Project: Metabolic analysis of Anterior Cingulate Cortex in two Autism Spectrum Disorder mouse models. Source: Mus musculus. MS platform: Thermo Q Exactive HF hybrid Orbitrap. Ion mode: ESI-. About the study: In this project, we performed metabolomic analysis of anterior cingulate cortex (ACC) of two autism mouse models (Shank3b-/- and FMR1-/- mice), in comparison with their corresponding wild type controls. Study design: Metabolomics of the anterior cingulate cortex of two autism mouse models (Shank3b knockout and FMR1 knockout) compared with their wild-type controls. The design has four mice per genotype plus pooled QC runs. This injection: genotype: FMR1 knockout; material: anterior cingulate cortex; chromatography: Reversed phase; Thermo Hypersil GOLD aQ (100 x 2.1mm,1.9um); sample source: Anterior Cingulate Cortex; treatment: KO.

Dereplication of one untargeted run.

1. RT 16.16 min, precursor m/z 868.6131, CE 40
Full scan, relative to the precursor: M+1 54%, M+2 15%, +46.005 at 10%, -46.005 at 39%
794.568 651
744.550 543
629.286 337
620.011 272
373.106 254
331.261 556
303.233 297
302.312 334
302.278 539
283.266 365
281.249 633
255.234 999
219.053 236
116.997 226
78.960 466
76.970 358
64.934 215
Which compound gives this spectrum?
PC 18:0_20:4, C46H84NO8P, [M+CH3COO]-; phosphatidylcholine by its class-specific fragments. Chain lengths come from the fragments; sn-positions and double-bond positions are open.
Peak assignments: 744.550 C45H77O6P-•; 303.233 C20H31O2-; 283.266 C18H35O2-; 281.249 C18H33O2-; 255.234 C16H31O2-; 78.960 O3P-

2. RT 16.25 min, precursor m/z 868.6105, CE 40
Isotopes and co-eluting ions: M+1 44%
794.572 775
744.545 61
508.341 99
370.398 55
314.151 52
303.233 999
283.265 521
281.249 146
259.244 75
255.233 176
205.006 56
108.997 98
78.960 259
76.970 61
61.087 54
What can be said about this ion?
Level 3: PC 18:0_20:4 | C46H84NO8P | [M+CH3COO]-. Chain lengths come from the fragments; sn-positions and double-bond positions are open.
Peak assignments: 794.572 C45H81NO8P- loss of C3H6O2; 508.341 C25H51NO7P-; 303.233 C20H31O2-; 283.265 C18H35O2-; 281.249 C18H33O2-; 259.244 C19H31-; 255.233 C16H31O2-; 78.960 O3P-

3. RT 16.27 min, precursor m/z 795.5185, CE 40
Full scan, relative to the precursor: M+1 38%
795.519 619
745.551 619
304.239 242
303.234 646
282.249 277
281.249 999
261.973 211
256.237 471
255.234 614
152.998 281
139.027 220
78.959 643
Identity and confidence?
Ion C44H76O10P-, likely [M-H]- of C44H77O10P; structure open. Likely class: Glycerophospholipids. Confidence 0.91.
Peak assignments: 795.519 precursor; 303.234 C20H31O2-; 281.249 C18H33O2-; 255.234 C16H31O2-; 78.959 O3P-

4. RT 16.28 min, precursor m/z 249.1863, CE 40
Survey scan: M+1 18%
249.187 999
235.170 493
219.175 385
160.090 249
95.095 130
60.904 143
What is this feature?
The ion is C16H25O2-. Confidence 0.96.
Peak assignments: 249.187 precursor; 235.170 C15H23O2- loss of CH2; 219.175 C15H23O- loss of CH2O; 160.090 C11H12O-•

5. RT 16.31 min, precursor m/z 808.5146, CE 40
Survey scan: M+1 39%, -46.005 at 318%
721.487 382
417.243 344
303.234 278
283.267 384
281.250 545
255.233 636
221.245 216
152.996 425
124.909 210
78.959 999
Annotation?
[M-H]- of PS 18:1_20:4, C44H76NO10P (rule-based lipid annotation).
Peak assignments: 417.243 C21H38O6P-; 303.234 C20H31O2-; 281.250 C18H33O2-; 255.233 C16H31O2-; 152.996 C3H6O5P-; 78.959 O3P-

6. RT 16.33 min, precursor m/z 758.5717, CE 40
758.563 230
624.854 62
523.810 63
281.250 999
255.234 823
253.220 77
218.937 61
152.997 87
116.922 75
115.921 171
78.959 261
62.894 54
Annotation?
Ion C42H81NO8P-, likely [M-H]- of C42H82NO8P; structure open. Likely class: Glycerophospholipids. Confidence 0.95.
Peak assignments: 281.250 C18H33O2-; 255.234 C16H31O2-; 152.997 C3H6O5P-; 78.959 O3P-

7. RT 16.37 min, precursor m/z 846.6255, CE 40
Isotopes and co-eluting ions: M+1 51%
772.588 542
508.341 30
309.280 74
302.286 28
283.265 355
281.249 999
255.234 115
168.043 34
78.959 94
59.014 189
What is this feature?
[M+CH3COO]- of PC 18:0_18:1, C44H86NO8P (rule-based lipid annotation). Double-bond positions are not determined.
Peak assignments: 772.588 C43H83NO8P- loss of C3H6O2; 309.280 C20H37O2-; 283.265 C18H35O2-; 281.249 C18H33O2-; 255.234 C16H31O2-; 78.959 O3P-; 59.014 C2H3O2-

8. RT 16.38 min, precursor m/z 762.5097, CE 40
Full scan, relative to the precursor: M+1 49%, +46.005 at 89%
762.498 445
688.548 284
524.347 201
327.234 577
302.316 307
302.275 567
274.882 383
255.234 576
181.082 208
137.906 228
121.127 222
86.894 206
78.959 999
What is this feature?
Ion C43H73NO8P-, likely [M-H]- of C43H74NO8P; structure open. Likely class: Glycerophospholipids. Confidence 0.93.
Peak assignments: 327.234 C22H31O2-; 255.234 C16H31O2-; 78.959 O3P-

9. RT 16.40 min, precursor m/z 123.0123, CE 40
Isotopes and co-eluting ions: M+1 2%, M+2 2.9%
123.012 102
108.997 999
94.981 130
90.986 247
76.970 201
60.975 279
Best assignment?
Ion formula probably C3H7O3S-. Confidence 0.63.
Peak assignments: 123.012 precursor; 108.997 C2H5O3S- loss of CH2; 94.981 CH3O3S- loss of C2H4; 90.986 C2H3O2S- loss of CH4O; 76.970 CHO2S- loss of C2H6O; 60.975 CHOS- loss of C2H6O2

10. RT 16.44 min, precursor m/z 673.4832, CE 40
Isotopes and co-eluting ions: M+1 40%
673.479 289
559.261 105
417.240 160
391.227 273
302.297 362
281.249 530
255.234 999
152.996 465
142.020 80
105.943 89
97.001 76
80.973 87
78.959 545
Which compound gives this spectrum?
PA 16:0_18:1, C37H71O8P, [M-H]-; phosphatidic acid by its class-specific fragments. Chain lengths come from the fragments; sn-positions and double-bond positions are open.
Peak assignments: 673.479 precursor; 391.227 C19H36O6P-; 281.249 C18H33O2-; 255.234 C16H31O2-; 152.996 C3H6O5P-; 78.959 O3P-

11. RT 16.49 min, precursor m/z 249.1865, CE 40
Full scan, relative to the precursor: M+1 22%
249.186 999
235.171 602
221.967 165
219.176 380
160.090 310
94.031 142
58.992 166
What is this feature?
Ion C16H25O2-, likely [M-H]- of C16H26O2; structure open. Likely class: Benzene and substituted derivatives. Confidence 0.96.
Peak assignments: 249.186 precursor; 235.171 C15H23O2- loss of CH2; 219.176 C15H23O- loss of CH2O; 160.090 C11H12O-•
Chance of each structure for C16H26O2 [M-H]-: 2,6-ditert-butyl-4-(methoxymethyl)phenol, COCc1cc(C(C)(C)C)c(O)c(C(C)(C)C)c1, p=0.27; 4-(methoxymethyl)-2,6-bis(2-methylpropyl)phenol, COCc1cc(CC(C)C)c(O)c(CC(C)C)c1, p=0.06; Cc1cc(C(C)(C)CC(C)(C)C)cc(CO)c1O, p=0.06; 2,6-di(butan-2-yl)-4-(methoxymethyl)phenol, CCC(C)c1cc(COC)cc(C(C)CC)c1O, p=0.04; none of these, p=0.57

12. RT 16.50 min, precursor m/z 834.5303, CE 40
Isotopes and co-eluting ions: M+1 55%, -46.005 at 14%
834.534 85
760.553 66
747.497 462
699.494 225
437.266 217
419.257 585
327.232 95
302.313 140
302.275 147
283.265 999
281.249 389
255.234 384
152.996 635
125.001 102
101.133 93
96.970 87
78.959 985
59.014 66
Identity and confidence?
Head-group and chain ions give phosphatidylserine: PS 18:0_22:6, C46H78NO10P, [M-H]-.
Peak assignments: 834.534 precursor; 747.497 C43H72O8P- loss of C3H5NO2; 419.257 C21H40O6P-; 327.232 C15H36O5P-; 283.265 C18H35O2-; 281.249 C18H33O2-; 255.234 C16H31O2-; 152.996 C3H6O5P-; 101.133 C7H17-; 96.970 H2O4P-; 78.959 O3P-; 59.014 C2H3O2-

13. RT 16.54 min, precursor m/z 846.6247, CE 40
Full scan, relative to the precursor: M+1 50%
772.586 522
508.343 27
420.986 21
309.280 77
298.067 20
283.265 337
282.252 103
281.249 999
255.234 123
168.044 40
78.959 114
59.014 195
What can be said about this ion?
Lipid: PC 18:0_18:1 (C44H86NO8P, [M+CH3COO]-). Double-bond positions are not determined.
Peak assignments: 772.586 C43H83NO8P- loss of C3H6O2; 283.265 C18H35O2-; 281.249 C18H33O2-; 255.234 C16H31O2-; 78.959 O3P-; 59.014 C2H3O2-

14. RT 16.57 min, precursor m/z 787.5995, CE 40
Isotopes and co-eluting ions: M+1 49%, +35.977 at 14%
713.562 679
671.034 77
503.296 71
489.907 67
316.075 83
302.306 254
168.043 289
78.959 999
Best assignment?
[M+CH3COO]- of SM 36:2;O2, C41H81N2O6P. Confidence 0.97.
Peak assignments: 713.562 C40H78N2O6P- loss of C3H6O2; 168.043 C4H11NO4P-; 78.959 O3P-

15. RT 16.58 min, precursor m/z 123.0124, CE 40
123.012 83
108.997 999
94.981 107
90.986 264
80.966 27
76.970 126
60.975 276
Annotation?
Ion formula probably C3H7O3S-. Confidence 0.63.
Peak assignments: 123.012 precursor; 108.997 C2H5O3S- loss of CH2; 94.981 CH3O3S- loss of C2H4; 90.986 C2H3O2S- loss of CH4O; 76.970 CHO2S- loss of C2H6O; 60.975 CHOS- loss of C2H6O2

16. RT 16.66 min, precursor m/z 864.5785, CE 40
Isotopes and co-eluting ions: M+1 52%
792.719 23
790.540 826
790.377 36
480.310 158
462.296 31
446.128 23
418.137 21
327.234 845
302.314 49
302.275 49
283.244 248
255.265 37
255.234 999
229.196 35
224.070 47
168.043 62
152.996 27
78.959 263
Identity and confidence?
Lipid: PC 16:0_22:6 (C46H80NO8P, [M+CH3COO]-).
Peak assignments: 790.540 C45H77NO8P- loss of C3H6O2; 480.310 C23H47NO7P-; 327.234 C22H31O2-; 283.244 C21H31-; 255.234 C16H31O2-; 224.070 C7H15NO5P-; 168.043 C4H11NO4P-; 78.959 O3P-

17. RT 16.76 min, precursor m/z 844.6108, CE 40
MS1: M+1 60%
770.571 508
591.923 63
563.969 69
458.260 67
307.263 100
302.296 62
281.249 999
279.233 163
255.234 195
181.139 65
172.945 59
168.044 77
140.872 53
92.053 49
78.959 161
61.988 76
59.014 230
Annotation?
Fragments are those of a phosphatidylcholine. Mass fits PC 18:1_18:1, C44H84NO8P, as [M+CH3COO]-. Chain lengths come from the fragments; sn-positions and double-bond positions are open.
Peak assignments: 770.571 C43H81NO8P- loss of C3H6O2; 281.249 C18H33O2-; 279.233 C18H31O2-; 255.234 C16H31O2-; 168.044 C4H11NO4P-; 78.959 O3P-; 59.014 C2H3O2-

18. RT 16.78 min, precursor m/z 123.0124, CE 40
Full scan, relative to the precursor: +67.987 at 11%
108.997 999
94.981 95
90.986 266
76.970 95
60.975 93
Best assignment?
Ion formula probably C3H7O3S-. Confidence 0.63.
Peak assignments: 108.997 C2H5O3S- loss of CH2; 94.981 CH3O3S- loss of C2H4; 90.986 C2H3O2S- loss of CH4O; 76.970 CHO2S- loss of C2H6O; 60.975 CHOS- loss of C2H6O2

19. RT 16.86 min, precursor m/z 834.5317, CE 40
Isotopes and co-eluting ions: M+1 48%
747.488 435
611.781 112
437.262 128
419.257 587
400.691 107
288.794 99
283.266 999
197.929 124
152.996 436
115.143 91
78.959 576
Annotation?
Ion C46H77NO10P-, likely [M-H]- of C46H78NO10P; structure open. Likely class: Glycerophospholipids. Confidence 0.93.
Peak assignments: 419.257 C21H40O6P-; 283.266 C18H35O2-; 152.996 C3H6O5P-; 78.959 O3P-
